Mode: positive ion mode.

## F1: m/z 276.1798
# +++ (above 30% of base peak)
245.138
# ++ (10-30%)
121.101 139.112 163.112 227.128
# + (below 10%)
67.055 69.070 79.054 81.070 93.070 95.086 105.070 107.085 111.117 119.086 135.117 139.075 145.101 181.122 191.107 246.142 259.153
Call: Ion C13H26NO5+, likely [M+NH4]+ of C13H22O5; structure open. Confidence 0.98. Observed at 178 s.
Assigned peaks: 259.153: C13H23O5+ | 245.138: C12H21O5+ | 227.128: C12H19O4+ | 191.107: C12H15O2+ | 181.122: C11H17O2+ | 163.112: C11H15O+ | 145.101: C11H13+ | 139.112: C9H15O+ | 139.075: C8H11O2+ | 135.117: C10H15+ | 121.101: C9H13+ | 119.086: C9H11+ | 111.117: C8H15+ | 107.085: C8H11+ | 95.086: C7H11+ | 93.070: C7H9+ | 81.070: C6H9+ | 79.054: C6H7+ | 69.070: C5H9+ | 67.055: C5H7+

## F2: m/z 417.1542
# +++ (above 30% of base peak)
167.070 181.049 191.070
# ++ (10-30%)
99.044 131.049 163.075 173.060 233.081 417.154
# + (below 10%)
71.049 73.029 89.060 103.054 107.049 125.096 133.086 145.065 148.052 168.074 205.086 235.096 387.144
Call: Ion formula C22H25O8+; adduct and structure open. Class: Furanoid lignans. Confidence 0.97. Observed at 170 s.
Assigned peaks: 417.154: C22H25O8+ (precursor) | 387.144: C21H23O7+ | 235.096: C13H15O4+ | 233.081: C13H13O4+ | 205.086: C12H13O3+ | 191.070: C11H11O3+ | 181.049: C9H9O4+ | 173.060: C11H9O2+ | 167.070: C9H11O3+ | 163.075: C10H11O2+ | 145.065: C10H9O+ | 133.086: C6H13O3+ | 131.049: C9H7O+ | 107.049: C7H7O+ | 103.054: C8H7+ | 99.044: C5H7O2+ | 89.060: C4H9O2+ | 73.029: C3H5O2+

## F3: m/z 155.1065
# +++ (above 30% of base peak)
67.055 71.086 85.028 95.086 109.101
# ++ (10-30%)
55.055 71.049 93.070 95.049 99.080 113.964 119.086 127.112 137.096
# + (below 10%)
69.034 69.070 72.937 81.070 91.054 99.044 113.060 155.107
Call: Ion formula C9H15O2+; adduct and structure open. Confidence 1.00. Observed at 171 s.
Assigned peaks: 155.107: C9H15O2+ (precursor) | 137.096: C9H13O+ | 127.112: C8H15O+ | 119.086: C9H11+ | 113.060: C6H9O2+ | 109.101: C8H13+ | 99.080: C6H11O+ | 99.044: C5H7O2+ | 95.086: C7H11+ | 95.049: C6H7O+ | 93.070: C7H9+ | 91.054: C7H7+ | 85.028: C4H5O2+ | 81.070: C6H9+ | 71.086: C5H11+ | 71.049: C4H7O+ | 69.070: C5H9+ | 69.034: C4H5O+ | 67.055: C5H7+ | 55.055: C4H7+

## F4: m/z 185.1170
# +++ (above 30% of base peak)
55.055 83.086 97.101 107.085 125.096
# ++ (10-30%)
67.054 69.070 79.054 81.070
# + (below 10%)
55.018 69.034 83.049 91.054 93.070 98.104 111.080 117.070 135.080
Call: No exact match. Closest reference: Azelaic acid, O=C(O)CCCCCCCC(=O)O ([M+H-H2O]+ 171.1016), shifted by +14.0157 (+CH2). Ion formula C10H17O3+. Reads as one more CH2 (methylated form or homolog). The link is tentative. Observed at 175 s.
Assigned peaks: 135.080: C9H11O+ | 125.096: C8H13O+ | 111.080: C7H11O+ | 107.085: C8H11+ | 97.101: C7H13+ | 93.070: C7H9+ | 91.054: C7H7+ | 83.086: C6H11+ | 83.049: C5H7O+ | 81.070: C6H9+ | 79.054: C6H7+ | 69.070: C5H9+ | 69.034: C4H5O+ | 67.054: C5H7+ | 55.055: C4H7+ | 55.018: C3H3O+

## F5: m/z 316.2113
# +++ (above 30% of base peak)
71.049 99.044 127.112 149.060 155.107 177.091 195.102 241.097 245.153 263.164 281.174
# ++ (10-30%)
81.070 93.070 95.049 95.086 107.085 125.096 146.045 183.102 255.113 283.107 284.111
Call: Ion formula C16H30NO5+; adduct and structure open. Confidence 1.00. Observed at 172 s.
Assigned peaks: 281.174: C16H25O4+ | 263.164: C16H23O3+ | 245.153: C16H21O2+ | 183.102: C10H15O3+ | 155.107: C9H15O2+ | 149.060: C9H9O2+ | 127.112: C8H15O+ | 125.096: C8H13O+ | 107.085: C8H11+ | 99.044: C5H7O2+ | 95.086: C7H11+ | 95.049: C6H7O+ | 93.070: C7H9+ | 81.070: C6H9+ | 71.049: C4H7O+

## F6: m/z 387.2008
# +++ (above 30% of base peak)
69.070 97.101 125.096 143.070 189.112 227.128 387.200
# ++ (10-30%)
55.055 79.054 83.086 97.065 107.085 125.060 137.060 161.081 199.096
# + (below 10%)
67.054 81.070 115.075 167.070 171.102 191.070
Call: Ion formula C19H31O8+; adduct and structure open. Confidence 0.96. Observed at 173 s.
Assigned peaks: 387.200: C19H31O8+ (precursor) | 227.128: C12H19O4+ | 199.096: C10H15O4+ | 191.070: C11H11O3+ | 189.112: C9H17O4+ | 171.102: C9H15O3+ | 167.070: C9H11O3+ | 161.081: C7H13O4+ | 143.070: C7H11O3+ | 137.060: C8H9O2+ | 125.096: C8H13O+ | 125.060: C7H9O2+ | 115.075: C6H11O2+ | 107.085: C8H11+ | 97.101: C7H13+ | 97.065: C6H9O+ | 83.086: C6H11+ | 81.070: C6H9+ | 79.054: C6H7+ | 69.070: C5H9+ | 67.054: C5H7+ | 55.055: C4H7+

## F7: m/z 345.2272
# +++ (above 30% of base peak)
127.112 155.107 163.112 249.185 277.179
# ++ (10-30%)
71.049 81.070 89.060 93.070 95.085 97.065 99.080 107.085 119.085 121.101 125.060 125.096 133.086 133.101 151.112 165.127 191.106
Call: Ion formula C18H33O6+; adduct and structure open. Confidence 0.94. Observed at 177 s.
Assigned peaks: 277.179: C17H25O3+ | 249.185: C16H25O2+ | 165.127: C11H17O+ | 163.112: C11H15O+ | 155.107: C9H15O2+ | 151.112: C10H15O+ | 133.101: C10H13+ | 133.086: C6H13O3+ | 127.112: C8H15O+ | 125.096: C8H13O+ | 125.060: C7H9O2+ | 121.101: C9H13+ | 119.085: C9H11+ | 107.085: C8H11+ | 99.080: C6H11O+ | 97.065: C6H9O+ | 95.085: C7H11+ | 93.070: C7H9+ | 89.060: C4H9O2+ | 81.070: C6H9+ | 71.049: C4H7O+

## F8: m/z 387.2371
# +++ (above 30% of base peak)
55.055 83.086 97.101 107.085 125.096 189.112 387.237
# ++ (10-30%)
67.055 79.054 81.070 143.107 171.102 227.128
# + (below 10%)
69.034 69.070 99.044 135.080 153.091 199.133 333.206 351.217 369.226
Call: Ion formula C20H35O7+; adduct and structure open. Confidence 1.00. Observed at 183 s.
Assigned peaks: 387.237: C20H35O7+ (precursor) | 369.226: C20H33O6+ | 351.217: C20H31O5+ | 333.206: C20H29O4+ | 227.128: C12H19O4+ | 199.133: C11H19O3+ | 189.112: C9H17O4+ | 171.102: C9H15O3+ | 153.091: C9H13O2+ | 143.107: C8H15O2+ | 135.080: C9H11O+ | 125.096: C8H13O+ | 107.085: C8H11+ | 99.044: C5H7O2+ | 97.101: C7H13+ | 83.086: C6H11+ | 81.070: C6H9+ | 79.054: C6H7+ | 69.070: C5H9+ | 69.034: C4H5O+ | 67.055: C5H7+ | 55.055: C4H7+

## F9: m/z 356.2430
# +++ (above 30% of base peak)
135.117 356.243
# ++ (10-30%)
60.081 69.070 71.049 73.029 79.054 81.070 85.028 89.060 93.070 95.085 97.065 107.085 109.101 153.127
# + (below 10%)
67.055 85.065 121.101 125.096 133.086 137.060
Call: Ion formula C19H34NO5+; adduct and structure open. Confidence 0.92. Observed at 171 s.
Assigned peaks: 356.243: C19H34NO5+ (precursor) | 153.127: C10H17O+ | 137.060: C8H9O2+ | 135.117: C10H15+ | 125.096: C8H13O+ | 121.101: C9H13+ | 109.101: C8H13+ | 107.085: C8H11+ | 97.065: C6H9O+ | 95.085: C7H11+ | 93.070: C7H9+ | 85.065: C5H9O+ | 85.028: C4H5O2+ | 81.070: C6H9+ | 79.054: C6H7+ | 73.029: C3H5O2+ | 71.049: C4H7O+ | 69.070: C5H9+ | 67.055: C5H7+ | 60.081: C3H10N+

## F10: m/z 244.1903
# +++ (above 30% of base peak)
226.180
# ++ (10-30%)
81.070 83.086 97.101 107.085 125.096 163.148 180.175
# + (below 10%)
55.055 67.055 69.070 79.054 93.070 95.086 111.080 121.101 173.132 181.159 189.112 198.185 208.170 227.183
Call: Ion C13H26NO3+, likely [M+H]+ of C13H25NO3; structure open. Confidence 0.97. Observed at 182 s.
Assigned peaks: 226.180: C13H24NO2+ | 208.170: C13H22NO+ | 198.185: C12H24NO+ | 181.159: C12H21O+ | 180.175: C12H22N+ | 173.132: C13H17+ | 163.148: C12H19+ | 125.096: C8H13O+ | 121.101: C9H13+ | 107.085: C8H11+ | 97.101: C7H13+ | 95.086: C7H11+ | 93.070: C7H9+ | 83.086: C6H11+ | 81.070: C6H9+ | 79.054: C6H7+ | 69.070: C5H9+ | 67.055: C5H7+ | 55.055: C4H7+
Candidates for C13H25NO3 [M+H]+, with the chance of each: 0.21 13-amino-13-oxotridecanoic acid, NC(=O)CCCCCCCCCCCC(=O)O (in silico) | 0.79 none of these

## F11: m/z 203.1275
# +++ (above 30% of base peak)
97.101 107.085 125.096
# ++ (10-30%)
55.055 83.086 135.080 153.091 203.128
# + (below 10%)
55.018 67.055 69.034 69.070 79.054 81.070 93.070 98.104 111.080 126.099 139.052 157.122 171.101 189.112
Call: Ion C10H19O4+, likely [M+H]+ of C10H18O4; structure open. Confidence 0.99. Observed at 176 s.
Assigned peaks: 203.128: C10H19O4+ (precursor) | 157.122: C9H17O2+ | 153.091: C9H13O2+ | 135.080: C9H11O+ | 125.096: C8H13O+ | 107.085: C8H11+ | 97.101: C7H13+ | 93.070: C7H9+ | 83.086: C6H11+ | 81.070: C6H9+ | 79.054: C6H7+ | 69.070: C5H9+ | 69.034: C4H5O+ | 67.055: C5H7+ | 55.055: C4H7+
Candidates for C10H18O4 [M+H]+, with the chance of each: 0.59 COC(=O)CCCCCCCC(=O)O | 0.09 Sebacic acid, O=C(O)CCCCCCCCC(=O)O | 0.32 none of these

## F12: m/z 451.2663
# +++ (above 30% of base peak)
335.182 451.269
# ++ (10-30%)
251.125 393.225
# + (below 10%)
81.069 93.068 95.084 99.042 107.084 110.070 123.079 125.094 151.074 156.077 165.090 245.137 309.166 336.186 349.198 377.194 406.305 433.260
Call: No annotation. Observed at 179 s.

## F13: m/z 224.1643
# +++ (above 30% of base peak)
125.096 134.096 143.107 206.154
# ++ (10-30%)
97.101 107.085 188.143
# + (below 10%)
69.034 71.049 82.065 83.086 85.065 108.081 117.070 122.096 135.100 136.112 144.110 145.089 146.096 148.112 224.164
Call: Ion formula C13H22NO2+; adduct and structure open. Confidence 1.00. Observed at 184 s.
Assigned peaks: 224.164: C13H22NO2+ (precursor) | 206.154: C13H20NO+ | 188.143: C13H18N+ | 146.096: C10H12N+ | 143.107: C8H15O2+ | 134.096: C9H12N+ | 125.096: C8H13O+ | 122.096: C8H12N+ | 108.081: C7H10N+ | 107.085: C8H11+ | 97.101: C7H13+ | 85.065: C5H9O+ | 71.049: C4H7O+

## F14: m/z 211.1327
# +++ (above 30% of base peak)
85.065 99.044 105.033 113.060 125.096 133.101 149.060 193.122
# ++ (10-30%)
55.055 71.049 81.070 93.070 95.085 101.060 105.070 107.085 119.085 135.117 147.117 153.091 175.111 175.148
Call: Ion formula C12H19O3+; adduct and structure open. Confidence 1.00. Observed at 181 s.
Assigned peaks: 193.122: C12H17O2+ | 175.111: C12H15O+ | 153.091: C9H13O2+ | 149.060: C9H9O2+ | 147.117: C11H15+ | 135.117: C10H15+ | 133.101: C10H13+ | 125.096: C8H13O+ | 119.085: C9H11+ | 113.060: C6H9O2+ | 107.085: C8H11+ | 105.070: C8H9+ | 105.033: C7H5O+ | 101.060: C5H9O2+ | 99.044: C5H7O2+ | 95.085: C7H11+ | 93.070: C7H9+ | 85.065: C5H9O+ | 81.070: C6H9+ | 71.049: C4H7O+ | 55.055: C4H7+

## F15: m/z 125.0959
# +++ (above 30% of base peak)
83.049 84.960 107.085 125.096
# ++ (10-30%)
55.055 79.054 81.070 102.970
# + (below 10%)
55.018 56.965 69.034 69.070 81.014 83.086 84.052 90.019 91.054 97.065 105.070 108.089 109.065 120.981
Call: Ion formula C8H13O+; adduct and structure open. Possibly formed in the source. Confidence 1.00. Observed at 174 s.
Assigned peaks: 125.096: C8H13O+ (precursor) | 109.065: C7H9O+ | 107.085: C8H11+ | 97.065: C6H9O+ | 91.054: C7H7+ | 83.086: C6H11+ | 83.049: C5H7O+ | 81.070: C6H9+ | 79.054: C6H7+ | 69.034: C4H5O+ | 55.055: C4H7+

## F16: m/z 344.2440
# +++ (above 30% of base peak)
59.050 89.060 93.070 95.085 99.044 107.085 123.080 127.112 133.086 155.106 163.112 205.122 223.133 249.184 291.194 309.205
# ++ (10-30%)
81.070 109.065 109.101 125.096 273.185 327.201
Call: Ion C18H34NO5+, likely [M+NH4]+ of C18H30O5; structure open. Confidence 0.91. Observed at 181 s.
Assigned peaks: 309.205: C18H29O4+ | 291.194: C18H27O3+ | 273.185: C18H25O2+ | 249.184: C16H25O2+ | 163.112: C11H15O+ | 155.106: C9H15O2+ | 127.112: C8H15O+ | 125.096: C8H13O+ | 123.080: C8H11O+ | 109.101: C8H13+ | 109.065: C7H9O+ | 107.085: C8H11+ | 99.044: C5H7O2+ | 95.085: C7H11+ | 93.070: C7H9+ | 81.070: C6H9+ | 59.050: C3H7O+

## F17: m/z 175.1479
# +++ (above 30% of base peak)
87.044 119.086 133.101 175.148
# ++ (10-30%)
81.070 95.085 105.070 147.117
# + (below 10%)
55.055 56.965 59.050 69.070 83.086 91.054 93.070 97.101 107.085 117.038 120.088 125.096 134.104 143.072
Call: Ion formula C13H19+; adduct and structure open. Confidence 0.97. Observed at 175 s.
Assigned peaks: 175.148: C13H19+ (precursor) | 147.117: C11H15+ | 133.101: C10H13+ | 119.086: C9H11+ | 107.085: C8H11+ | 105.070: C8H9+ | 97.101: C7H13+ | 95.085: C7H11+ | 93.070: C7H9+ | 91.054: C7H7+ | 83.086: C6H11+ | 81.070: C6H9+ | 69.070: C5H9+ | 55.055: C4H7+

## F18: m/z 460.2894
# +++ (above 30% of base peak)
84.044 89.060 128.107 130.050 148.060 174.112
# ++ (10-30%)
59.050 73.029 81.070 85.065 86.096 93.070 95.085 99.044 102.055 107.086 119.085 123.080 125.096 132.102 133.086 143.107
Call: Ion C23H42NO8+, likely [M+H]+ of C23H41NO8; structure open. Class: Carboxylic acids and derivatives. Confidence 0.94. Observed at 174 s.
Assigned peaks: 174.112: C8H16NO3+ | 148.060: C5H10NO4+ | 143.107: C8H15O2+ | 133.086: C6H13O3+ | 132.102: C6H14NO2+ | 130.050: C5H8NO3+ | 128.107: C7H14NO+ | 125.096: C8H13O+ | 123.080: C8H11O+ | 119.085: C9H11+ | 107.086: C8H11+ | 102.055: C4H8NO2+ | 99.044: C5H7O2+ | 95.085: C7H11+ | 93.070: C7H9+ | 89.060: C4H9O2+ | 86.096: C5H12N+ | 85.065: C5H9O+ | 84.044: C4H6NO+ | 81.070: C6H9+ | 73.029: C3H5O2+ | 59.050: C3H7O+

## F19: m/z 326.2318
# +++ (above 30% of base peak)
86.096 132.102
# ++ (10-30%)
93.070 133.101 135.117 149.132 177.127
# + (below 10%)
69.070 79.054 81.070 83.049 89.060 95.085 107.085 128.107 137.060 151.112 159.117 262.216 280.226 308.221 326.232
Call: Ion formula C18H32NO4+; adduct and structure open. Confidence 1.00. Observed at 174 s.
Assigned peaks: 326.232: C18H32NO4+ (precursor) | 308.221: C18H30NO3+ | 280.226: C17H30NO2+ | 262.216: C17H28NO+ | 177.127: C12H17O+ | 159.117: C12H15+ | 151.112: C10H15O+ | 149.132: C11H17+ | 137.060: C8H9O2+ | 135.117: C10H15+ | 133.101: C10H13+ | 132.102: C6H14NO2+ | 128.107: C7H14NO+ | 107.085: C8H11+ | 95.085: C7H11+ | 93.070: C7H9+ | 86.096: C5H12N+ | 83.049: C5H7O+ | 81.070: C6H9+ | 79.054: C6H7+ | 69.070: C5H9+

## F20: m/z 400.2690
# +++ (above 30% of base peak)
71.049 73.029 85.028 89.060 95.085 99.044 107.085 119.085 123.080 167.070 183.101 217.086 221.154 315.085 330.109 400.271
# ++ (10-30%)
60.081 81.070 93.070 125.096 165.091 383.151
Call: Level 3: CAR 14:2;O2 | C21H37NO6 | [M+H]+. The places of the oxygens and of any double bond are not determined. Observed at 175 s.
Assigned peaks: 400.271: C21H38NO6+ (precursor) | 221.154: C14H21O2+ | 217.086: C13H13O3+ | 183.101: C10H15O3+ | 167.070: C9H11O3+ | 165.091: C10H13O2+ | 125.096: C8H13O+ | 123.080: C8H11O+ | 119.085: C9H11+ | 107.085: C8H11+ | 99.044: C5H7O2+ | 95.085: C7H11+ | 93.070: C7H9+ | 85.028: C4H5O2+ | 81.070: C6H9+ | 73.029: C3H5O2+ | 71.049: C4H7O+ | 60.081: C3H10N+

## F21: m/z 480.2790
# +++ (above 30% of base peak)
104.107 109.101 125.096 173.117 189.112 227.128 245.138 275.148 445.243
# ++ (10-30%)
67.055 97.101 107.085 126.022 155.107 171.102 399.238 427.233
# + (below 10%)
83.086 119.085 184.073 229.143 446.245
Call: Ion formula C22H42NO10+; adduct and structure open. Confidence 1.00. Observed at 182 s.
Assigned peaks: 445.243: C22H37O9+ | 427.233: C22H35O8+ | 399.238: C21H35O7+ | 275.148: C13H23O6+ | 245.138: C12H21O5+ | 229.143: C12H21O4+ | 227.128: C12H19O4+ | 189.112: C9H17O4+ | 173.117: C9H17O3+ | 171.102: C9H15O3+ | 155.107: C9H15O2+ | 125.096: C8H13O+ | 119.085: C9H11+ | 109.101: C8H13+ | 107.085: C8H11+ | 97.101: C7H13+ | 83.086: C6H11+ | 67.055: C5H7+

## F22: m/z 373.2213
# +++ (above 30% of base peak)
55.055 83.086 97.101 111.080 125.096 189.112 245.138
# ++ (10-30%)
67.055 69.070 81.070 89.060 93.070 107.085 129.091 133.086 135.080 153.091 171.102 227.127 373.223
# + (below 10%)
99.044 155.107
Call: Tentative composition C19H33O7+. Confidence 0.88. Observed at 175 s.
Assigned peaks: 373.223: C19H33O7+ (precursor) | 245.138: C12H21O5+ | 227.127: C12H19O4+ | 189.112: C9H17O4+ | 171.102: C9H15O3+ | 155.107: C9H15O2+ | 153.091: C9H13O2+ | 135.080: C9H11O+ | 133.086: C6H13O3+ | 129.091: C7H13O2+ | 125.096: C8H13O+ | 111.080: C7H11O+ | 107.085: C8H11+ | 99.044: C5H7O2+ | 97.101: C7H13+ | 93.070: C7H9+ | 89.060: C4H9O2+ | 83.086: C6H11+ | 81.070: C6H9+ | 69.070: C5H9+ | 67.055: C5H7+ | 55.055: C4H7+

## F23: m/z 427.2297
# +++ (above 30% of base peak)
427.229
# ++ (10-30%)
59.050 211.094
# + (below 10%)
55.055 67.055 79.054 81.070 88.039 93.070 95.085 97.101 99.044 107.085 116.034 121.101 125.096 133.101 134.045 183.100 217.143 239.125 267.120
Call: Ion C20H36NaO8+, likely [M+Na]+ of C20H36O8; structure open. Confidence 0.93. Observed at 183 s.
Assigned peaks: 427.229: C20H36NaO8+ (precursor) | 267.120: C12H20NaO5+ | 239.125: C11H20NaO4+ | 217.143: C11H21O4+ | 211.094: C9H16NaO4+ | 133.101: C10H13+ | 125.096: C8H13O+ | 121.101: C9H13+ | 107.085: C8H11+ | 99.044: C5H7O2+ | 97.101: C7H13+ | 95.085: C7H11+ | 93.070: C7H9+ | 81.070: C6H9+ | 79.054: C6H7+ | 67.055: C5H7+ | 59.050: C3H7O+ | 55.055: C4H7+

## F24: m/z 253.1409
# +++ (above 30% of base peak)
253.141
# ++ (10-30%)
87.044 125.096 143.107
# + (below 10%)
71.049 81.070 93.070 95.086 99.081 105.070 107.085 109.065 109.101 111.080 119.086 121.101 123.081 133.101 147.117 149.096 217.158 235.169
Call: Ion formula C12H22NaO4+; adduct and structure open. Another ion of the same compound would help confirm this. Confidence 0.94. Observed at 179 s.
Assigned peaks: 253.141: C12H22NaO4+ (precursor) | 149.096: C10H13O+ | 147.117: C11H15+ | 143.107: C8H15O2+ | 133.101: C10H13+ | 125.096: C8H13O+ | 123.081: C8H11O+ | 121.101: C9H13+ | 119.086: C9H11+ | 111.080: C7H11O+ | 109.101: C8H13+ | 109.065: C7H9O+ | 107.085: C8H11+ | 105.070: C8H9+ | 99.081: C6H11O+ | 95.086: C7H11+ | 93.070: C7H9+ | 87.044: C4H7O2+ | 81.070: C6H9+ | 71.049: C4H7O+

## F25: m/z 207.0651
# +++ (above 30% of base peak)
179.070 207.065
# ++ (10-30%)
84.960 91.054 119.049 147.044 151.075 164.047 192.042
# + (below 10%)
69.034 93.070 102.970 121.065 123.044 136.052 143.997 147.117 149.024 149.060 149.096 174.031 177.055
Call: Ion formula C11H11O4+; adduct and structure open. Confidence 1.00. Observed at 180 s.
Assigned peaks: 207.065: C11H11O4+ (precursor) | 192.042: C10H8O4+• | 179.070: C10H11O3+ | 177.055: C10H9O3+ | 174.031: C10H6O3+• | 164.047: C9H8O3+• | 151.075: C9H11O2+ | 149.060: C9H9O2+ | 149.024: C8H5O3+ | 147.044: C9H7O2+ | 136.052: C8H8O2+• | 123.044: C7H7O2+ | 121.065: C8H9O+ | 119.049: C8H7O+ | 93.070: C7H9+ | 91.054: C7H7+ | 69.034: C4H5O+

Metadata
Source given for the study: environmental samples
Instrument: Q Exactive
Preparation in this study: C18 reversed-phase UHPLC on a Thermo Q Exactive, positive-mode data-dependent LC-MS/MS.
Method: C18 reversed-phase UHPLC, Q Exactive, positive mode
Title: EMP 500 Metabolomics
MassIVE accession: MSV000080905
